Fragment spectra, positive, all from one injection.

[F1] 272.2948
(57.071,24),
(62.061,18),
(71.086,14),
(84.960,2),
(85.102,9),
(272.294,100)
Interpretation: Ion C17H38NO+, likely [M+H]+ of C17H37NO; structure open. Estimated probability 0.99. RT = 354 s.
Chance of each structure for C17H37NO [M+H]+: CCCCCCCCCCCCCC(C)NCCO (in silico) 12%; 2-pentadecoxyethanamine, CCCCCCCCCCCCCCCOCCN 10%; something else 78%
Assigned peaks: 57.071: C4H9+; 62.061: C2H8NO+; 71.086: C5H11+; 85.102: C6H13+; 272.294: C17H38NO+ precursor

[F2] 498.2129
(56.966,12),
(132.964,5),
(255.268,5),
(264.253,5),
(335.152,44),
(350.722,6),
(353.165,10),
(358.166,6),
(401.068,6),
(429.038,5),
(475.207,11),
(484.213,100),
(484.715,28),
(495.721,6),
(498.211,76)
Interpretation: Unassigned. RT = 364 s

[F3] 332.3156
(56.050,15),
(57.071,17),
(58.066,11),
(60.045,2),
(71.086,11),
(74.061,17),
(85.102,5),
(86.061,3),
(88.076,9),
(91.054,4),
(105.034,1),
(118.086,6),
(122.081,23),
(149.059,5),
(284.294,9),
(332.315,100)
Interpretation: Composition C19H42NO3+; not identified further. Class: Organonitrogen compounds. Estimated probability 0.95. RT = 368 s.
Chance of each structure for C19H42NO3 [M]+: CCCCCCCCCCCCCCC[N+](O)(CCO)CCO (in silico) 15%; something else 85%
Assigned peaks: 56.050: C3H6N+; 57.071: C4H9+; 58.066: C3H8N+; 60.045: C2H6NO+; 71.086: C5H11+; 74.061: C3H8NO+; 85.102: C6H13+; 86.061: C4H8NO+; 88.076: C4H10NO+; 91.054: C7H7+; 118.086: C5H12NO2+; 122.081: C4H12NO3+; 284.294: C18H38NO+; 332.315: C19H42NO3+ precursor

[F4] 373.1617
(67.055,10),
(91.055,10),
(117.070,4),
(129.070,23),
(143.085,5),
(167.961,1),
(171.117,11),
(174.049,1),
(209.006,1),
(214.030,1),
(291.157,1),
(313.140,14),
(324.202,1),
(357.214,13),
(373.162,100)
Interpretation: Ion C19H26NaO6+, likely [M+Na]+ of C19H26O6; structure open. Estimated probability 0.98. RT = 352 s.
Assigned peaks: 67.055: C5H7+; 91.055: C7H7+; 117.070: C9H9+; 129.070: C10H9+; 143.085: C11H11+; 171.117: C13H15+; 209.006: C7H6NaO6+; 291.157: C15H24NaO4+; 313.140: C17H22NaO4+; 373.162: C19H26NaO6+ precursor

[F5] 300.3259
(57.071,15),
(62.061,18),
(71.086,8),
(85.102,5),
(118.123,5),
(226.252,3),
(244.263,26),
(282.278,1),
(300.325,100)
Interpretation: Composition C19H42NO+; not identified further. Estimated probability 1.00. RT = 363 s.
Assigned peaks: 57.071: C4H9+; 62.061: C2H8NO+; 71.086: C5H11+; 85.102: C6H13+; 118.123: C6H16NO+; 226.252: C15H32N+; 244.263: C15H34NO+; 300.325: C19H42NO+ precursor

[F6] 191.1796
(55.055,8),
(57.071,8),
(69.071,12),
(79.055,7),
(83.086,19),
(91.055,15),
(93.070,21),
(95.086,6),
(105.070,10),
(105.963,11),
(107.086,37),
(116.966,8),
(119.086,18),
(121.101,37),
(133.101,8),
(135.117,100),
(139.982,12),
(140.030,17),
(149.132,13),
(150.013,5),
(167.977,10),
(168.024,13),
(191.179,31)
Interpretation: Composition C14H23+; not identified further. Estimated probability 1.00. RT = 342 s.
Assigned peaks: 55.055: C4H7+; 57.071: C4H9+; 69.071: C5H9+; 79.055: C6H7+; 83.086: C6H11+; 91.055: C7H7+; 93.070: C7H9+; 95.086: C7H11+; 105.070: C8H9+; 107.086: C8H11+; 119.086: C9H11+; 121.101: C9H13+; 133.101: C10H13+; 135.117: C10H15+; 149.132: C11H17+; 191.179: C14H23+ precursor

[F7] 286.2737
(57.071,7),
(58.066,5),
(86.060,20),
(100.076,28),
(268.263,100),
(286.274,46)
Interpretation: Ion C17H36NO2+, likely [M+H]+ of C17H35NO2; structure open. Estimated probability 0.90. RT = 339 s.
Assigned peaks: 57.071: C4H9+; 58.066: C3H8N+; 86.060: C4H8NO+; 100.076: C5H10NO+; 268.263: C17H34NO+; 286.274: C17H36NO2+ precursor

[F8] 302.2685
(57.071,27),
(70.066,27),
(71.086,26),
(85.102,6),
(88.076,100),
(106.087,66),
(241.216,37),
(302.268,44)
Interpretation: Ion C17H36NO3+, likely [M+H]+ of C17H35NO3; structure open. Class: Fatty Acyls. Estimated probability 0.97. RT = 357 s.
Chance of each structure for C17H35NO3 [M+H]+: N,N-bis(2-hydroxyethyl)tridecanamide, CCCCCCCCCCCCC(=O)N(CCO)CCO 16%; something else 84%
Assigned peaks: 57.071: C4H9+; 70.066: C4H8N+; 71.086: C5H11+; 85.102: C6H13+; 88.076: C4H10NO+; 106.087: C4H12NO2+; 241.216: C15H29O2+; 302.268: C17H36NO3+ precursor

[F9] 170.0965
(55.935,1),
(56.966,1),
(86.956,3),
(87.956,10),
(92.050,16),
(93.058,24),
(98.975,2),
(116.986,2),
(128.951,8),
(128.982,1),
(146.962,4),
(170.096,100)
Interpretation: Composition C12H12N+; not identified further. Class: Benzene and substituted derivatives. Estimated probability 1.00. RT = 349 s.
Assigned peaks: 92.050: C6H6N+; 93.058: C6H7N+•; 170.096: C12H12N+ precursor

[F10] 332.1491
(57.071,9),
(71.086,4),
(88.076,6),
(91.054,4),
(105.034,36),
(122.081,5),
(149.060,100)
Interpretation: Diethylene glycol dibenzoate, O=C(OCCOCCOC(=O)c1ccccc1)c1ccccc1; C18H18O5, [M+NH4]+. No standard was run. Class: Benzene and substituted derivatives. Estimated probability 0.92. RT = 358 s.
Chance of each structure for C18H18O5 [M+NH4]+: Diethylene glycol dibenzoate, O=C(OCCOCCOC(=O)c1ccccc1)c1ccccc1 92%; something else 8%
Assigned peaks: 57.071: C4H9+; 71.086: C5H11+; 91.054: C7H7+; 105.034: C7H5O+ benzoyl; 149.060: C9H9O2+

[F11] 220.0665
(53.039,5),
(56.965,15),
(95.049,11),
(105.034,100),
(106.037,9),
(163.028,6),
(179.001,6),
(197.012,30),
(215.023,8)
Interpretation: Unknown. RT = 358 s

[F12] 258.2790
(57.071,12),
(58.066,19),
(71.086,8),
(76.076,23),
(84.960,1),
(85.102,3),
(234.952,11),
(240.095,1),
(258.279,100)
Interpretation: Ion C16H36NO+, likely [M+H]+ of C16H35NO; structure open. Estimated probability 0.97. RT = 329 s.
Assigned peaks: 57.071: C4H9+; 58.066: C3H8N+; 71.086: C5H11+; 76.076: C3H10NO+; 85.102: C6H13+; 258.279: C16H36NO+ precursor

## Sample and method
MS platform: Q Exactive Plus
Study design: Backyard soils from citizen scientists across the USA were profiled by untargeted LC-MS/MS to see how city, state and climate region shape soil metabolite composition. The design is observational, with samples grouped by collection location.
Sample: material: backyard soil; setting: city; extract: methanol/dichloromethane/ethyl acetate/acetonitrile 1:1:1:1; method: C18 reverse phase, positive mode, Q Exactive Plus; state: OK
Study: Universtiy of Oklahoma USA soils 2019
